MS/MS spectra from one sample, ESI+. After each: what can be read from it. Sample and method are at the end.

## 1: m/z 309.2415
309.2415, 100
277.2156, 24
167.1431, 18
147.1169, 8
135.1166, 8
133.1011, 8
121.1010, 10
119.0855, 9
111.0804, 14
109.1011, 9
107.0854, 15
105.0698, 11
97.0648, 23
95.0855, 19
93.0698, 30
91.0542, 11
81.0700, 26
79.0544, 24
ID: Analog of FA 18:2; mass difference +27.9949, +CO. Ion C19H33O3+, neutral C19H32O3. The scaffold is a hypothesis. Eluted at 636 s.
Peaks: 79.0544 = C6H7+ | 81.0700 = C6H9+ | 91.0542 = C7H7+ | 93.0698 = C7H9+ | 95.0855 = C7H11+ | 97.0648 = C6H9O+ | 105.0698 = C8H9+ | 107.0854 = C8H11+ | 109.1011 = C8H13+ | 111.0804 = C7H11O+ | 119.0855 = C9H11+ | 121.1010 = C9H13+ | 133.1011 = C10H13+ | 135.1166 = C10H15+ | 147.1169 = C11H15+ | 309.2415 = C19H33O3+ precursor

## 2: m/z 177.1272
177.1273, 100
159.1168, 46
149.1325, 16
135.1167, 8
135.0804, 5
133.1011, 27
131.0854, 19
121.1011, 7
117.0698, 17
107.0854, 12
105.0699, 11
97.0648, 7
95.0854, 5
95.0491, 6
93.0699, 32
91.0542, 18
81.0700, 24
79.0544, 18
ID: Composition C12H17O+; not identified further. Eluted at 636 s.
Peaks: 79.0544 = C6H7+ loss of C6H10O | 81.0700 = C6H9+ loss of C6H8O | 91.0542 = C7H7+ loss of C5H10O | 93.0699 = C7H9+ loss of C5H8O | 95.0491 = C6H7O+ loss of C6H10 | 95.0854 = C7H11+ loss of C5H6O | 97.0648 = C6H9O+ loss of C6H8 | 105.0699 = C8H9+ loss of C4H8O | 107.0854 = C8H11+ loss of C4H6O | 117.0698 = C9H9+ loss of C3H8O | 121.1011 = C9H13+ loss of C3H4O | 131.0854 = C10H11+ loss of C2H6O | 133.1011 = C10H13+ loss of C2H4O | 135.0804 = C9H11O+ loss of C3H6 | 135.1167 = C10H15+ loss of C2H2O | 149.1325 = C11H17+ loss of CO | 159.1168 = C12H15+ loss of H2O | 177.1273 = C12H17O+ precursor

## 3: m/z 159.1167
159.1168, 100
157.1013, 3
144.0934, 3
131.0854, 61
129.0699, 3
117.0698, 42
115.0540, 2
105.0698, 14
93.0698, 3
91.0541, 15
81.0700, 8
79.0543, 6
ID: Composition C12H15+; not identified further. Eluted at 636 s.
Peaks: 79.0543 = C6H7+ loss of C6H8 | 81.0700 = C6H9+ loss of C6H6 | 91.0541 = C7H7+ loss of C5H8 | 93.0698 = C7H9+ loss of C5H6 | 105.0698 = C8H9+ loss of C4H6 | 115.0540 = C9H7+ loss of C3H8 | 117.0698 = C9H9+ loss of C3H6 | 129.0699 = C10H9+ loss of C2H6 | 131.0854 = C10H11+ loss of C2H4 | 159.1168 = C12H15+ precursor

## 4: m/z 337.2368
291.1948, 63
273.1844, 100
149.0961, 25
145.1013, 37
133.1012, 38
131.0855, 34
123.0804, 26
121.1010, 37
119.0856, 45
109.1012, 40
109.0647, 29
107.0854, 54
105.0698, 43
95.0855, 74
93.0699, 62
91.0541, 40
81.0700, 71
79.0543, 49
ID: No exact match. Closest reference: FA 18:3;O2 ([M+H-H2O]+ 293.2111), shifted by +44.0262 (+C2H4O). Ion formula C20H33O4+. The scaffold is a hypothesis. Eluted at 639 s.
Peaks: 79.0543 = C6H7+ | 81.0700 = C6H9+ | 91.0541 = C7H7+ | 93.0699 = C7H9+ | 95.0855 = C7H11+ | 105.0698 = C8H9+ | 107.0854 = C8H11+ | 109.0647 = C7H9O+ | 109.1012 = C8H13+ | 119.0856 = C9H11+ | 121.1010 = C9H13+ | 123.0804 = C8H11O+ | 131.0855 = C10H11+ | 133.1012 = C10H13+ | 145.1013 = C11H13+ | 149.0961 = C10H13O+

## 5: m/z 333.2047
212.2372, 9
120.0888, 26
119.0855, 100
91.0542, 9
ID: C18H30NaO4+; most likely C18H30O4 as [M+Na]+. No structure assigned. Eluted at 639 s.
Peaks: 91.0542 = C7H7+ | 119.0855 = C9H11+

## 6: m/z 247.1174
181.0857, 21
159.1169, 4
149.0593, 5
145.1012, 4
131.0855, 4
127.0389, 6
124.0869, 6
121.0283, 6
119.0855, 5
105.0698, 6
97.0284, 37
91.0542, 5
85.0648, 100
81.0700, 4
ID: Composition C11H19O6+; not identified further. Eluted at 641 s.
Peaks: 81.0700 = C6H9+ | 85.0648 = C5H9O+ | 91.0542 = C7H7+ | 97.0284 = C5H5O2+ | 105.0698 = C8H9+ | 119.0855 = C9H11+ | 121.0283 = C7H5O2+ | 127.0389 = C6H7O3+ | 131.0855 = C10H11+ | 149.0593 = C9H9O2+ loss of C2H10O4 | 181.0857 = C10H13O3+ loss of CH6O3

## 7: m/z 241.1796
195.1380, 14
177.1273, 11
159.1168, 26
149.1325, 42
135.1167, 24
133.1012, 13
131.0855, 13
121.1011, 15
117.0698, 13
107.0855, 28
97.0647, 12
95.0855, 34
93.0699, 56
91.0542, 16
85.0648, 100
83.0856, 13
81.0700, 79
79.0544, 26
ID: Composition C14H25O3+; not identified further. Eluted at 642 s.
Peaks: 79.0544 = C6H7+ | 81.0700 = C6H9+ | 83.0856 = C6H11+ | 85.0648 = C5H9O+ | 91.0542 = C7H7+ | 93.0699 = C7H9+ | 95.0855 = C7H11+ | 97.0647 = C6H9O+ | 107.0855 = C8H11+ | 117.0698 = C9H9+ | 121.1011 = C9H13+ | 131.0855 = C10H11+ | 135.1167 = C10H15+ | 149.1325 = C11H17+ loss of C3H8O3 | 159.1168 = C12H15+ loss of C2H10O3 | 177.1273 = C12H17O+ loss of C2H8O2 | 195.1380 = C12H19O2+ loss of C2H6O

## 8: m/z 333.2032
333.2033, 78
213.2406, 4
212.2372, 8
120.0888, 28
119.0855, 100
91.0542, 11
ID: C18H30NaO4+; most likely C18H30O4 as [M+Na]+. No structure assigned. Eluted at 642 s.
Peaks: 91.0542 = C7H7+ | 119.0855 = C9H11+ | 333.2033 = C18H30NaO4+ precursor

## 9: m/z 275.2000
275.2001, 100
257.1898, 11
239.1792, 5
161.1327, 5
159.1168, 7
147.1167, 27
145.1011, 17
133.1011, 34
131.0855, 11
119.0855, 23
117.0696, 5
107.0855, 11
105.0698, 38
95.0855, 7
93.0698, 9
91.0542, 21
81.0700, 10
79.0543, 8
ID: Composition C18H27O2+; not identified further. Likely class: Fatty Acyls. Eluted at 644 s.
Peaks: 79.0543 = C6H7+ | 81.0700 = C6H9+ | 91.0542 = C7H7+ | 93.0698 = C7H9+ | 95.0855 = C7H11+ | 105.0698 = C8H9+ | 107.0855 = C8H11+ | 117.0696 = C9H9+ | 119.0855 = C9H11+ | 131.0855 = C10H11+ | 133.1011 = C10H13+ | 145.1011 = C11H13+ | 147.1167 = C11H15+ | 159.1168 = C12H15+ | 161.1327 = C12H17+ | 239.1792 = C18H23+ loss of 2 H2O | 257.1898 = C18H25O+ loss of H2O | 275.2001 = C18H27O2+ precursor

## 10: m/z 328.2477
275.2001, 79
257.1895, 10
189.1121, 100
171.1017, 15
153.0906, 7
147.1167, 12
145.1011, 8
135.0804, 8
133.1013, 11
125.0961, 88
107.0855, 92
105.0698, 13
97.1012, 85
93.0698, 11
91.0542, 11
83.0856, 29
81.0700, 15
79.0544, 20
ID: Composition C18H34NO4+; not identified further. Eluted at 644 s.
Peaks: 79.0544 = C6H7+ | 81.0700 = C6H9+ | 83.0856 = C6H11+ | 91.0542 = C7H7+ | 93.0698 = C7H9+ | 97.1012 = C7H13+ | 105.0698 = C8H9+ | 107.0855 = C8H11+ | 125.0961 = C8H13O+ | 133.1013 = C10H13+ | 135.0804 = C9H11O+ | 145.1011 = C11H13+ | 147.1167 = C11H15+ | 153.0906 = C9H13O2+ | 171.1017 = C9H15O3+ | 189.1121 = C9H17O4+ | 257.1895 = C18H25O+ loss of H9NO3 | 275.2001 = C18H27O2+ loss of 2 H2O + NH3

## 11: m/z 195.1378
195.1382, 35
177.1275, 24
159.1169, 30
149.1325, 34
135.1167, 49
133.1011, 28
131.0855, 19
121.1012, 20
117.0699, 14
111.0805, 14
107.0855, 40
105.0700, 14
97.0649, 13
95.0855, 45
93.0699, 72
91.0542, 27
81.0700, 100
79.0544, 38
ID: Composition C12H19O2+; not identified further. May be an in-source fragment. Eluted at 645 s.
Peaks: 79.0544 = C6H7+ | 81.0700 = C6H9+ | 91.0542 = C7H7+ | 93.0699 = C7H9+ | 95.0855 = C7H11+ | 97.0649 = C6H9O+ loss of C6H10O | 105.0700 = C8H9+ loss of C4H10O2 | 107.0855 = C8H11+ loss of C4H8O2 | 111.0805 = C7H11O+ loss of C5H8O | 117.0699 = C9H9+ loss of C3H10O2 | 121.1012 = C9H13+ loss of C3H6O2 | 131.0855 = C10H11+ loss of C2H8O2 | 133.1011 = C10H13+ loss of C2H6O2 | 135.1167 = C10H15+ loss of C2H4O2 | 149.1325 = C11H17+ loss of CH2O2 | 159.1169 = C12H15+ loss of 2 H2O | 177.1275 = C12H17O+ loss of H2O | 195.1382 = C12H19O2+ precursor

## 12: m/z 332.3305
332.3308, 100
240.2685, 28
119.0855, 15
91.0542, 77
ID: [M]+ of C23H42N: Benzyl-dimethyl-tetradecylammonium, CCCCCCCCCCCCCC[N+](C)(C)Cc1ccccc1, or an isomer much like it. Likely class: Benzene and substituted derivatives. Eluted at 647 s.
Peaks: 91.0542 = C7H7+ | 119.0855 = C9H11+ | 240.2685 = C16H34N+ loss of C7H8 | 332.3308 = C23H42N+ precursor
Ranked candidates for C23H42N [M]+: 98% Benzyl-dimethyl-tetradecylammonium, CCCCCCCCCCCCCC[N+](C)(C)Cc1ccccc1 | 2% other

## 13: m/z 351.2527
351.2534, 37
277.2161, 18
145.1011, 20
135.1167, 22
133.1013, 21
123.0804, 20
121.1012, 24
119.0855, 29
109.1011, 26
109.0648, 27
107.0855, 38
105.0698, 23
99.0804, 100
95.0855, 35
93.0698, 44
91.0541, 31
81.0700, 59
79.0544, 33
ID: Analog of 5-(1,2,4a,5-tetramethyl-7-oxo-3,4,8,8a-tetrahydro-2H-naphthalen-1-yl)-3-methylpentanoic acid (CC1=CC(=O)CC2C1(C)CCC(C)C2(C)CCC(C)CC(=O)O); mass difference +30.0106, +CH2O. Likely C21H34O4, observed as [M+H]+. Treat the relationship as a lead only. Eluted at 647 s.
Peaks: 79.0544 = C6H7+ | 81.0700 = C6H9+ | 91.0541 = C7H7+ | 93.0698 = C7H9+ | 95.0855 = C7H11+ | 99.0804 = C6H11O+ | 105.0698 = C8H9+ | 107.0855 = C8H11+ | 109.0648 = C7H9O+ | 109.1011 = C8H13+ | 119.0855 = C9H11+ | 121.1012 = C9H13+ | 123.0804 = C8H11O+ | 133.1013 = C10H13+ | 135.1167 = C10H15+ | 145.1011 = C11H13+ | 351.2534 = C21H35O4+ precursor

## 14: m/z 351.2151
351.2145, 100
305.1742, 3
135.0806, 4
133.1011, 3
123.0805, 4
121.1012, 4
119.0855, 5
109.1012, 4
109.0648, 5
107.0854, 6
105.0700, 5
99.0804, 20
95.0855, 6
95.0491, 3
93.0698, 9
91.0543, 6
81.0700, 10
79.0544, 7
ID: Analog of 3-HYDROXY-4-(SUCCIN-2-YL)-CARYOLANE delta-LACTONE (CC12CCC3C(CC3(C)C)C3(C1)OC(=O)CC(C(=O)O)C3CC2); mass difference +30.0106, +CH2O. So [M+H]+ of C20H30O5. The scaffold is a hypothesis. Eluted at 649 s.
Peaks: 79.0544 = C6H7+ | 81.0700 = C6H9+ | 91.0543 = C7H7+ | 93.0698 = C7H9+ | 95.0491 = C6H7O+ | 95.0855 = C7H11+ | 99.0804 = C6H11O+ | 105.0700 = C8H9+ | 107.0854 = C8H11+ | 109.0648 = C7H9O+ | 109.1012 = C8H13+ | 119.0855 = C9H11+ | 121.1012 = C9H13+ | 123.0805 = C8H11O+ | 133.1011 = C10H13+ | 135.0806 = C9H11O+ | 351.2145 = C20H31O5+ precursor

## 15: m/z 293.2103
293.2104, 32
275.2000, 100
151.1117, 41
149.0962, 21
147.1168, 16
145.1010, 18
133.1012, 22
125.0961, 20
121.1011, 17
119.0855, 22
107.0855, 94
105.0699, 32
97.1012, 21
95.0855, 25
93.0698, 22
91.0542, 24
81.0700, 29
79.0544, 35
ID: Composition C18H29O3+; not identified further. Likely class: Fatty Acyls. Eluted at 649 s.
Peaks: 79.0544 = C6H7+ | 81.0700 = C6H9+ | 91.0542 = C7H7+ | 93.0698 = C7H9+ | 95.0855 = C7H11+ | 97.1012 = C7H13+ | 105.0699 = C8H9+ | 107.0855 = C8H11+ | 119.0855 = C9H11+ | 121.1011 = C9H13+ | 125.0961 = C8H13O+ | 133.1012 = C10H13+ | 145.1010 = C11H13+ | 147.1168 = C11H15+ | 149.0962 = C10H13O+ | 151.1117 = C10H15O+ | 275.2000 = C18H27O2+ loss of H2O | 293.2104 = C18H29O3+ precursor

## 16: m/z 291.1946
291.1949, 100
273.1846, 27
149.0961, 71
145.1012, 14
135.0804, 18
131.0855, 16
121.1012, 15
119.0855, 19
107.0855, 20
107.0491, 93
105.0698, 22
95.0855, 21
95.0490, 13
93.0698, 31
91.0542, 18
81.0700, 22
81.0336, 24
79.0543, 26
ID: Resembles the [M+H-H2O]+ spectrum of FA 18:3;O (m/z 277.2162); the precursor differs by +O -H2. Ion formula C18H27O3+. Suggests CH2 oxidized to a carbonyl. The scaffold is a hypothesis. Eluted at 649 s.
Peaks: 79.0543 = C6H7+ | 81.0336 = C5H5O+ | 81.0700 = C6H9+ | 91.0542 = C7H7+ | 93.0698 = C7H9+ | 95.0490 = C6H7O+ | 95.0855 = C7H11+ | 105.0698 = C8H9+ | 107.0491 = C7H7O+ | 107.0855 = C8H11+ | 119.0855 = C9H11+ | 121.1012 = C9H13+ | 131.0855 = C10H11+ | 135.0804 = C9H11O+ | 145.1012 = C11H13+ | 149.0961 = C10H13O+ | 273.1846 = C18H25O2+ loss of H2O | 291.1949 = C18H27O3+ precursor

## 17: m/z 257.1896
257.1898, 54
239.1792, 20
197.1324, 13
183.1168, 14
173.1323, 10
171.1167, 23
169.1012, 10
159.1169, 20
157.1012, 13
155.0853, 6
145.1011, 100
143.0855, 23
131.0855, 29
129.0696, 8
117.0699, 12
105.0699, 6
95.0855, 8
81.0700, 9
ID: Composition C18H25O+; not identified further. Eluted at 651 s.
Peaks: 81.0700 = C6H9+ | 95.0855 = C7H11+ | 105.0699 = C8H9+ | 117.0699 = C9H9+ | 129.0696 = C10H9+ | 131.0855 = C10H11+ | 143.0855 = C11H11+ | 145.1011 = C11H13+ | 155.0853 = C12H11+ | 157.1012 = C12H13+ | 159.1169 = C12H15+ loss of C6H10O | 169.1012 = C13H13+ loss of C5H12O | 171.1167 = C13H15+ loss of C5H10O | 173.1323 = C13H17+ loss of C5H8O | 183.1168 = C14H15+ loss of C4H10O | 197.1324 = C15H17+ loss of C3H8O | 239.1792 = C18H23+ loss of H2O | 257.1898 = C18H25O+ precursor

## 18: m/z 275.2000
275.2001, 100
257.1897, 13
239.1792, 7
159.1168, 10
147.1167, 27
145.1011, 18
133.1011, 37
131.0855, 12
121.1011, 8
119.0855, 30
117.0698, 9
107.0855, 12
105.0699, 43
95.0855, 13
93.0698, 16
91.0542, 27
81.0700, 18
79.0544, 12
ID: Composition C18H27O2+; not identified further. Likely class: Fatty Acyls. May be an in-source fragment. Eluted at 652 s.
Peaks: 79.0544 = C6H7+ | 81.0700 = C6H9+ | 91.0542 = C7H7+ | 93.0698 = C7H9+ | 95.0855 = C7H11+ | 105.0699 = C8H9+ | 107.0855 = C8H11+ | 117.0698 = C9H9+ | 119.0855 = C9H11+ | 121.1011 = C9H13+ | 131.0855 = C10H11+ | 133.1011 = C10H13+ | 145.1011 = C11H13+ | 147.1167 = C11H15+ | 159.1168 = C12H15+ | 239.1792 = C18H23+ loss of 2 H2O | 257.1897 = C18H25O+ loss of H2O | 275.2001 = C18H27O2+ precursor

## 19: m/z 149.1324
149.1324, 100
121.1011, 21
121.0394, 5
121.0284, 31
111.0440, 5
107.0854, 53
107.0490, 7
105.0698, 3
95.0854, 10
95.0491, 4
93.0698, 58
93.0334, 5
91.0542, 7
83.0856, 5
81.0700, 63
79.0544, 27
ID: Composition C11H17+; not identified further. Eluted at 653 s.
Peaks: 79.0544 = C6H7+ loss of C5H10 | 81.0700 = C6H9+ loss of C5H8 | 83.0856 = C6H11+ loss of C5H6 | 91.0542 = C7H7+ loss of C4H10 | 93.0698 = C7H9+ loss of C4H8 | 95.0854 = C7H11+ loss of C4H6 | 105.0698 = C8H9+ loss of C3H8 | 107.0854 = C8H11+ loss of C3H6 | 121.1011 = C9H13+ loss of C2H4 | 149.1324 = C11H17+ precursor

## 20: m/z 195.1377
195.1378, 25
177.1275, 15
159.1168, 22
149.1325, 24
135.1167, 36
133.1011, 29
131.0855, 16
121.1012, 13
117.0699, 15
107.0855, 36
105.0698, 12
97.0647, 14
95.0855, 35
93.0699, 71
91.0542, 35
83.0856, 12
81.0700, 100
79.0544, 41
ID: Composition C12H19O2+; not identified further. May be an in-source fragment. Eluted at 653 s.
Peaks: 79.0544 = C6H7+ | 81.0700 = C6H9+ | 83.0856 = C6H11+ | 91.0542 = C7H7+ | 93.0699 = C7H9+ | 95.0855 = C7H11+ | 97.0647 = C6H9O+ loss of C6H10O | 105.0698 = C8H9+ loss of C4H10O2 | 107.0855 = C8H11+ loss of C4H8O2 | 117.0699 = C9H9+ loss of C3H10O2 | 121.1012 = C9H13+ loss of C3H6O2 | 131.0855 = C10H11+ loss of C2H8O2 | 133.1011 = C10H13+ loss of C2H6O2 | 135.1167 = C10H15+ loss of C2H4O2 | 149.1325 = C11H17+ loss of CH2O2 | 159.1168 = C12H15+ loss of 2 H2O | 177.1275 = C12H17O+ loss of H2O | 195.1378 = C12H19O2+ precursor

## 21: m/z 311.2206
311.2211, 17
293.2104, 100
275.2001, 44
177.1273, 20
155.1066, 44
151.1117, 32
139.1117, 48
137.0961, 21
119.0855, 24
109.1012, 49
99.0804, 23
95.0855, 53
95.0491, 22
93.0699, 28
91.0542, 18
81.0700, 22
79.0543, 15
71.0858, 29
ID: Composition C18H31O4+; not identified further. Eluted at 654 s.
Peaks: 71.0858 = C5H11+ | 79.0543 = C6H7+ | 81.0700 = C6H9+ | 91.0542 = C7H7+ | 93.0699 = C7H9+ | 95.0491 = C6H7O+ | 95.0855 = C7H11+ | 99.0804 = C6H11O+ | 109.1012 = C8H13+ | 119.0855 = C9H11+ | 137.0961 = C9H13O+ | 139.1117 = C9H15O+ | 151.1117 = C10H15O+ | 155.1066 = C9H15O2+ | 177.1273 = C12H17O+ | 275.2001 = C18H27O2+ loss of 2 H2O | 293.2104 = C18H29O3+ loss of H2O | 311.2211 = C18H31O4+ precursor

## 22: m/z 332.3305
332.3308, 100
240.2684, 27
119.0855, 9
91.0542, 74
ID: [M]+ of C23H42N: Benzyl-dimethyl-tetradecylammonium, CCCCCCCCCCCCCC[N+](C)(C)Cc1ccccc1, or an isomer much like it. Likely class: Benzene and substituted derivatives. Eluted at 656 s.
Peaks: 91.0542 = C7H7+ | 119.0855 = C9H11+ | 240.2684 = C16H34N+ loss of C7H8 | 332.3308 = C23H42N+ precursor
Ranked candidates for C23H42N [M]+: 98% Benzyl-dimethyl-tetradecylammonium, CCCCCCCCCCCCCC[N+](C)(C)Cc1ccccc1 | 2% other

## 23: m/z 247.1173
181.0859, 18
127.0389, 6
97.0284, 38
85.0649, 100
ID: Composition C11H19O6+; not identified further. Eluted at 658 s.
Peaks: 85.0649 = C5H9O+ | 97.0284 = C5H5O2+ | 127.0389 = C6H7O3+ | 181.0859 = C10H13O3+ loss of CH6O3

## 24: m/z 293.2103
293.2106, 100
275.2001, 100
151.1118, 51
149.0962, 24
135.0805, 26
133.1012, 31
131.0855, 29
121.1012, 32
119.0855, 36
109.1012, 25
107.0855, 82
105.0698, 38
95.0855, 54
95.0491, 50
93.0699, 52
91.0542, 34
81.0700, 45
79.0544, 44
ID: Composition C18H29O3+; not identified further. Likely class: Fatty Acyls. Eluted at 658 s.
Peaks: 79.0544 = C6H7+ | 81.0700 = C6H9+ | 91.0542 = C7H7+ | 93.0699 = C7H9+ | 95.0491 = C6H7O+ | 95.0855 = C7H11+ | 105.0698 = C8H9+ | 107.0855 = C8H11+ | 109.1012 = C8H13+ | 119.0855 = C9H11+ | 121.1012 = C9H13+ | 131.0855 = C10H11+ | 133.1012 = C10H13+ | 135.0805 = C9H11O+ | 149.0962 = C10H13O+ | 151.1118 = C10H15O+ | 275.2001 = C18H27O2+ loss of H2O | 293.2106 = C18H29O3+ precursor

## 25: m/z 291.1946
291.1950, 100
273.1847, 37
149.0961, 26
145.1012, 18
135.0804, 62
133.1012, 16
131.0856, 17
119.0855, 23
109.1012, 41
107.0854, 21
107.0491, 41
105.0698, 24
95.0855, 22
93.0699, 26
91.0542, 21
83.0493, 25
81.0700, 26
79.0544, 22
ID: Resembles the [M+H]+ spectrum of 8-[3-oxo-2-[(E)-pent-2-enyl]cyclopenten-1-yl]octanoic acid (CCC=CCC1=C(CCCCCCCC(=O)O)CCC1=O, m/z 293.2111); the precursor differs by -H2. That gives C18H26O3 ([M+H]+). Suggests two fewer hydrogens (one more ring or double bond). The scaffold is a hypothesis. Eluted at 659 s.
Peaks: 79.0544 = C6H7+ | 81.0700 = C6H9+ | 91.0542 = C7H7+ | 93.0699 = C7H9+ | 95.0855 = C7H11+ | 105.0698 = C8H9+ | 107.0491 = C7H7O+ | 107.0854 = C8H11+ | 109.1012 = C8H13+ | 119.0855 = C9H11+ | 131.0856 = C10H11+ | 133.1012 = C10H13+ | 135.0804 = C9H11O+ | 145.1012 = C11H13+ | 149.0961 = C10H13O+ | 273.1847 = C18H25O2+ loss of H2O | 291.1950 = C18H27O3+ precursor

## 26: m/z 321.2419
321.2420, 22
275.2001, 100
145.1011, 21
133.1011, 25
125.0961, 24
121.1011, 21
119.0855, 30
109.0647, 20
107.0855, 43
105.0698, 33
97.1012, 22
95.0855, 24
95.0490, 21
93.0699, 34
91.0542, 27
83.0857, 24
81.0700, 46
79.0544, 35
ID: Composition C20H33O3+; not identified further. Eluted at 659 s.
Peaks: 79.0544 = C6H7+ | 81.0700 = C6H9+ | 83.0857 = C6H11+ | 91.0542 = C7H7+ | 93.0699 = C7H9+ | 95.0490 = C6H7O+ | 95.0855 = C7H11+ | 97.1012 = C7H13+ | 105.0698 = C8H9+ | 107.0855 = C8H11+ | 109.0647 = C7H9O+ | 119.0855 = C9H11+ | 121.1011 = C9H13+ | 125.0961 = C8H13O+ | 133.1011 = C10H13+ | 145.1011 = C11H13+ | 275.2001 = C18H27O2+ loss of C2H6O | 321.2420 = C20H33O3+ precursor

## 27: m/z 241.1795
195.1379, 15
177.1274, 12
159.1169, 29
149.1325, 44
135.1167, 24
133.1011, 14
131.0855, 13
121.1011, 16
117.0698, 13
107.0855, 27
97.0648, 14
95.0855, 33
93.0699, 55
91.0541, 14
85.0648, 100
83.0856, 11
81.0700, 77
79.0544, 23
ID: Composition C14H25O3+; not identified further. Eluted at 660 s.
Peaks: 79.0544 = C6H7+ | 81.0700 = C6H9+ | 83.0856 = C6H11+ | 85.0648 = C5H9O+ | 91.0541 = C7H7+ | 93.0699 = C7H9+ | 95.0855 = C7H11+ | 97.0648 = C6H9O+ | 107.0855 = C8H11+ | 117.0698 = C9H9+ | 121.1011 = C9H13+ | 131.0855 = C10H11+ | 135.1167 = C10H15+ | 149.1325 = C11H17+ loss of C3H8O3 | 159.1169 = C12H15+ loss of C2H10O3 | 177.1274 = C12H17O+ loss of C2H8O2 | 195.1379 = C12H19O2+ loss of C2H6O

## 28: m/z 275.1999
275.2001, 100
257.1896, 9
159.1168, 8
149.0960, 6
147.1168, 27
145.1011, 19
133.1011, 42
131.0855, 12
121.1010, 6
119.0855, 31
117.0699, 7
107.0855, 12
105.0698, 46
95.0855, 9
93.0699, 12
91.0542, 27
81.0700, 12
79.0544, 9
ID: Composition C18H27O2+; not identified further. Likely class: Fatty Acyls. Eluted at 661 s.
Peaks: 79.0544 = C6H7+ | 81.0700 = C6H9+ | 91.0542 = C7H7+ | 93.0699 = C7H9+ | 95.0855 = C7H11+ | 105.0698 = C8H9+ | 107.0855 = C8H11+ | 117.0699 = C9H9+ | 119.0855 = C9H11+ | 121.1010 = C9H13+ | 131.0855 = C10H11+ | 133.1011 = C10H13+ | 145.1011 = C11H13+ | 147.1168 = C11H15+ | 149.0960 = C10H13O+ | 159.1168 = C12H15+ | 257.1896 = C18H25O+ loss of H2O | 275.2001 = C18H27O2+ precursor

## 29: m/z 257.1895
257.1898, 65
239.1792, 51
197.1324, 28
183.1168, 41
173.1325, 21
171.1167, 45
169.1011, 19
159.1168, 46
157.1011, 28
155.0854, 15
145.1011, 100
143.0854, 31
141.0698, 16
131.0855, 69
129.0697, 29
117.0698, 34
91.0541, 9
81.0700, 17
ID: Composition C18H25O+; not identified further. Eluted at 661 s.
Peaks: 81.0700 = C6H9+ | 91.0541 = C7H7+ | 117.0698 = C9H9+ | 129.0697 = C10H9+ | 131.0855 = C10H11+ | 141.0698 = C11H9+ | 143.0854 = C11H11+ | 145.1011 = C11H13+ | 155.0854 = C12H11+ | 157.1011 = C12H13+ | 159.1168 = C12H15+ loss of C6H10O | 169.1011 = C13H13+ loss of C5H12O | 171.1167 = C13H15+ loss of C5H10O | 173.1325 = C13H17+ loss of C5H8O | 183.1168 = C14H15+ loss of C4H10O | 197.1324 = C15H17+ loss of C3H8O | 239.1792 = C18H23+ loss of H2O | 257.1898 = C18H25O+ precursor

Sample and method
Organism or sample type: Solanum lycopersicum
Acquired on: Q Exactive
Sample metadata: time: 48h; material: Seedling; method: Scherzo column, positive ESI, Q Exactive; extract: methanol-water (1:1)
Data set: Tomato Endophyte Positive Mode
